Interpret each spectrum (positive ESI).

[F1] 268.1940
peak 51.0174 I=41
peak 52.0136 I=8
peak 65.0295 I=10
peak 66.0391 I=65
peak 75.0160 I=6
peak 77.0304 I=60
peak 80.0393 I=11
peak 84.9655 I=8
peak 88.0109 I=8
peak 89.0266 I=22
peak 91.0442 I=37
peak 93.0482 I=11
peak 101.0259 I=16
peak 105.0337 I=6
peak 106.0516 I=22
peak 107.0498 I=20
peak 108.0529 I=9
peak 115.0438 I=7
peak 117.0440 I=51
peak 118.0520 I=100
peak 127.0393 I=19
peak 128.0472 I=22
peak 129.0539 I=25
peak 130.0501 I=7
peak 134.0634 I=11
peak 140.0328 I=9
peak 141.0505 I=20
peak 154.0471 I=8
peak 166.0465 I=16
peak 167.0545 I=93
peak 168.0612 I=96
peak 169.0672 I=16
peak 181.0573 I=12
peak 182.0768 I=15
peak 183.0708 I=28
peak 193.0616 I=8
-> Not annotated. Retention time: 1.9 min.

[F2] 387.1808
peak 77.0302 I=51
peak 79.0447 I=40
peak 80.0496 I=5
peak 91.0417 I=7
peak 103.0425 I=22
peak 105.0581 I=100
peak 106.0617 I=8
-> Unknown. Retention time: 1.9 min.

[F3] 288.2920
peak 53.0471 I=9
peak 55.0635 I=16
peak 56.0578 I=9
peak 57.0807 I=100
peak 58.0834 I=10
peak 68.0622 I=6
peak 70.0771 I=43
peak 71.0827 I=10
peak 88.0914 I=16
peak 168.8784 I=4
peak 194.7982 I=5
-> No confident match or formula. Retention time: 2.0 min.

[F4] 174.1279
peak 51.0224 I=50 C4H3+
peak 52.0265 I=16
peak 53.0377 I=7 C4H5+
peak 63.0222 I=22 C5H3+
peak 64.0292 I=4
peak 65.0373 I=20 C5H5+
peak 66.0437 I=5
peak 73.0072 I=5
peak 74.0147 I=10
peak 75.0213 I=13
peak 77.0383 I=100 C6H5+ loss of C6H11N
peak 78.0411 I=11
peak 86.0143 I=5
peak 89.0359 I=12
peak 90.0460 I=17
peak 91.0539 I=43 C7H7+ loss of C5H9N
peak 92.0491 I=4
peak 102.0472 I=6
peak 103.0558 I=12
peak 115.0528 I=42 C9H7+ loss of C3H9N
peak 116.0614 I=9
peak 128.0492 I=7
peak 130.0643 I=7 C9H8N+ loss of C3H8
peak 141.0531 I=7
peak 142.0716 I=9
peak 144.0764 I=6
-> The ion is C12H16N+. Retention time: 2.1 min.

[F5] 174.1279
peak 50.0145 I=19
peak 51.0222 I=100 C4H3+
peak 52.0165 I=8 C3H2N+
peak 62.9624 I=9
peak 63.0218 I=7 C5H3+
peak 65.0378 I=46 C5H5+
peak 66.0410 I=18
peak 74.0147 I=95
peak 75.0224 I=15
peak 76.0312 I=19
peak 77.0378 I=88 C6H5+ loss of C6H11N
peak 82.0621 I=10
peak 85.9718 I=11
peak 89.0382 I=34 C7H5+ loss of C5H11N
peak 90.0463 I=42
peak 91.0537 I=51 C7H7+ loss of C5H9N
peak 92.0561 I=27
peak 102.0466 I=20
peak 103.0535 I=19 C8H7+ loss of C4H9N
peak 115.0543 I=19 C9H7+ loss of C3H9N
peak 116.0580 I=15
peak 117.0577 I=8
peak 127.0537 I=11
peak 129.0454 I=12
peak 130.0706 I=5
peak 142.0674 I=7
-> The ion is C12H16N+. Retention time: 2.1 min.

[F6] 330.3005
peak 55.0532 I=28 C4H7+
peak 57.0685 I=100 C4H9+
peak 58.0722 I=14
peak 60.0464 I=12
peak 62.0562 I=6
peak 68.0510 I=16
peak 70.0450 I=14
peak 70.0640 I=83 C4H8N+
peak 72.0680 I=24
peak 80.0612 I=17
peak 87.0434 I=96 C4H7O2+
peak 91.0538 I=13 C7H7+
peak 96.9590 I=5
peak 106.0826 I=4
peak 128.0611 I=36
peak 130.0624 I=19
peak 144.0769 I=17
peak 182.1114 I=4
peak 258.1260 I=7
peak 285.1309 I=8
-> The ion is C19H40NO3+. Retention time: 2.2 min.

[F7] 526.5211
peak 55.0401 I=5
peak 55.0541 I=15 C4H7+
peak 56.0566 I=5
peak 57.0699 I=100 C4H9+
peak 58.0661 I=8
peak 59.0492 I=13 C3H7O+
peak 62.0593 I=6
peak 70.0657 I=92
peak 71.0857 I=27 C5H11+
peak 73.0282 I=9 C3H5O2+
peak 81.0685 I=11 C6H9+
peak 85.0975 I=10
peak 88.0751 I=59
peak 95.0828 I=6
peak 105.0690 I=5 C8H9+
peak 106.0895 I=11
peak 111.0779 I=5
peak 283.2554 I=5
peak 283.2692 I=5
-> The ion is C33H68NO3+. Retention time: 2.2 min.

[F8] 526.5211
peak 55.0536 I=39 C4H7+
peak 57.0323 I=8 C3H5O+
peak 57.0698 I=100 C4H9+
peak 58.0730 I=8
peak 67.0533 I=8 C5H7+
peak 69.0680 I=7
peak 70.0651 I=38
peak 71.0850 I=16 C5H11+
peak 72.0885 I=8
peak 81.0699 I=13 C6H9+
peak 83.0823 I=6
peak 88.0754 I=54
peak 95.0845 I=16 C7H11+
peak 96.0914 I=8
peak 98.0981 I=5
peak 102.0890 I=5
peak 106.0843 I=6
-> The ion is C33H68NO3+. Retention time: 2.2 min.

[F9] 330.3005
peak 55.0174 I=12 C3H3O+
peak 55.0534 I=10 C4H7+
peak 56.0484 I=27 C3H6N+
peak 57.0693 I=76 C4H9+
peak 59.0341 I=9
peak 59.0499 I=5 C3H7O+
peak 66.0352 I=8 C4H4N+
peak 70.0651 I=100 C4H8N+
peak 88.0759 I=39 C4H10NO+
peak 89.0358 I=7
peak 105.0660 I=5
peak 143.0561 I=5
peak 202.0723 I=11
peak 283.1211 I=5
peak 285.1364 I=5
-> The ion is C19H40NO3+. Retention time: 2.3 min.

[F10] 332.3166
peak 54.0332 I=7 C3H4N+
peak 56.0493 I=100 C3H6N+
peak 57.0529 I=12
peak 57.0684 I=38 C4H9+
peak 60.0452 I=7 C2H6NO+
peak 68.0509 I=12
peak 74.0582 I=28 C3H8NO+
peak 88.0745 I=82 C4H10NO+
peak 89.0806 I=16
peak 158.0871 I=6
peak 165.0412 I=5
peak 221.1021 I=6
peak 233.1128 I=8
-> The ion is C19H42NO3+. Retention time: 2.3 min.
Ranked candidates for C19H41NO3 [M+H]+: 13% CCCCCCCCCCCCCCC[N+]([O-])(CCO)CCO (in silico); 4% 2-[3-dodecoxypropyl(2-hydroxyethyl)amino]ethanol, CCCCCCCCCCCCOCCCN(CCO)CCO; 3% CCCCCCCCCCCCCCOCN(CCO)CCO (in silico); 80% none of these

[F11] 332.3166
peak 55.0426 I=13
peak 55.0545 I=6 C4H7+
peak 56.0501 I=85 C3H6N+
peak 57.0690 I=74 C4H9+
peak 58.0720 I=5
peak 71.0832 I=6
peak 74.0619 I=4
peak 88.0755 I=100 C4H10NO+
peak 142.0773 I=5
-> The ion is C19H42NO3+. Retention time: 2.3 min.
Ranked candidates for C19H41NO3 [M+H]+: 13% CCCCCCCCCCCCCCC[N+]([O-])(CCO)CCO (in silico); 4% 2-[3-dodecoxypropyl(2-hydroxyethyl)amino]ethanol, CCCCCCCCCCCCOCCCN(CCO)CCO; 3% CCCCCCCCCCCCCCOCN(CCO)CCO (in silico); 80% none of these

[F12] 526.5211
peak 55.0541 I=17 C4H7+
peak 57.0697 I=100 C4H9+
peak 58.0656 I=10
peak 67.0535 I=6 C5H7+
peak 69.0688 I=6 C5H9+
peak 70.0647 I=39
peak 71.0859 I=19 C5H11+
peak 73.0265 I=5 C3H5O2+
peak 81.0703 I=6 C6H9+
peak 88.0757 I=29
peak 102.0921 I=6
peak 106.0858 I=6
-> The ion is C33H68NO3+. Retention time: 2.4 min.

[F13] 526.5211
peak 55.0550 I=13 C4H7+
peak 57.0698 I=100 C4H9+
peak 58.0723 I=10
peak 67.0542 I=12 C5H7+
peak 69.0690 I=4 C5H9+
peak 70.0642 I=31
peak 71.0704 I=5
peak 71.0860 I=27 C5H11+
peak 73.0279 I=8 C3H5O2+
peak 85.0995 I=15 C6H13+
peak 88.0755 I=25
peak 106.0850 I=7
peak 270.2828 I=4
peak 283.2641 I=4 C18H35O2+
-> The ion is C33H68NO3+. Retention time: 2.4 min.

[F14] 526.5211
peak 55.0546 I=16 C4H7+
peak 57.0693 I=100 C4H9+
peak 58.0685 I=6
peak 70.0654 I=50
peak 71.0852 I=21 C5H11+
peak 81.0695 I=8 C6H9+
peak 83.0864 I=6 C6H11+
peak 87.0433 I=5 C4H7O2+
peak 88.0755 I=45
peak 89.0792 I=4
peak 93.0720 I=6
peak 95.0853 I=4 C7H11+
peak 102.0887 I=9
peak 278.8370 I=4
peak 284.2620 I=4
-> The ion is C33H68NO3+. Retention time: 2.4 min.

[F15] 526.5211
peak 55.0533 I=19 C4H7+
peak 57.0701 I=100 C4H9+
peak 67.0534 I=5 C5H7+
peak 70.0650 I=33
peak 71.0848 I=26 C5H11+
peak 72.0889 I=4
peak 73.0284 I=10 C3H5O2+
peak 81.0687 I=6 C6H9+
peak 85.0999 I=5 C6H13+
peak 88.0762 I=38
peak 102.0925 I=9
peak 106.0860 I=7
peak 283.2576 I=6
-> The ion is C33H68NO3+. Retention time: 2.4 min.

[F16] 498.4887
peak 55.0536 I=9 C4H7+
peak 56.0491 I=6
peak 57.0694 I=100 C4H9+
peak 58.0688 I=10
peak 69.0673 I=6
peak 70.0645 I=45
peak 71.0847 I=11 C5H11+
peak 73.0304 I=4
peak 83.0837 I=8 C6H11+
peak 85.0995 I=7 C6H13+
peak 88.0755 I=20
peak 96.0873 I=7
peak 98.0977 I=7
peak 100.0449 I=5
peak 106.0845 I=7
peak 109.1022 I=6 C8H13+
-> The ion is C31H64NO3+. Retention time: 2.4 min.

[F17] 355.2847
peak 53.0374 I=12 C4H5+
peak 55.0538 I=74 C4H7+
peak 56.0584 I=8
peak 57.0337 I=63 C3H5O+
peak 57.0703 I=70 C4H9+
peak 58.0742 I=10
peak 67.0544 I=100 C5H7+
peak 68.0556 I=10
peak 69.0698 I=45 C5H9+
peak 70.0647 I=7
peak 71.0506 I=8
peak 71.0825 I=9
peak 77.0378 I=10 C6H5+
peak 78.0398 I=7
peak 79.0537 I=38 C6H7+
peak 81.0691 I=40 C6H9+
peak 91.0506 I=9
peak 92.0557 I=5
peak 93.0675 I=8
peak 99.0796 I=13 C6H11O+
peak 115.0718 I=9
peak 161.0980 I=7
peak 213.8431 I=10
peak 219.0911 I=7
-> The ion is C21H39O4+. Retention time: 2.4 min.

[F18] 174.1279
peak 50.0142 I=8
peak 51.0221 I=48 C4H3+
peak 52.0271 I=4
peak 62.0132 I=10
peak 63.0220 I=7 C5H3+
peak 64.0291 I=6
peak 65.0391 I=50 C5H5+
peak 66.0436 I=8
peak 74.0129 I=21
peak 76.0313 I=25
peak 77.0387 I=100 C6H5+ loss of C6H11N
peak 78.0429 I=5
peak 89.0389 I=60 C7H5+ loss of C5H11N
peak 90.0465 I=16
peak 91.0545 I=26 C7H7+ loss of C5H9N
peak 92.0567 I=10
peak 100.0312 I=6
peak 101.0365 I=5
peak 102.0457 I=6
peak 103.0540 I=8 C8H7+ loss of C4H9N
peak 115.0552 I=40 C9H7+ loss of C3H9N
peak 116.0596 I=18
peak 127.0535 I=5
peak 128.0492 I=9
peak 129.0530 I=9
peak 140.0456 I=7
peak 141.0578 I=10
peak 143.0693 I=12
peak 156.0805 I=7
-> The ion is C12H16N+. Retention time: 2.5 min.

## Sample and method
Organism or sample type: Antarctic bacteria
MS platform: Agilent QTOF
Study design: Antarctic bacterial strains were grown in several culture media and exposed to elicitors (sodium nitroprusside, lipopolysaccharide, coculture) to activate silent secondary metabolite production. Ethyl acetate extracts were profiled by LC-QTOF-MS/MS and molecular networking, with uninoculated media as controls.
Medium: ISP4
Treatment: sodium nitroprusside (SNP)
Dataset: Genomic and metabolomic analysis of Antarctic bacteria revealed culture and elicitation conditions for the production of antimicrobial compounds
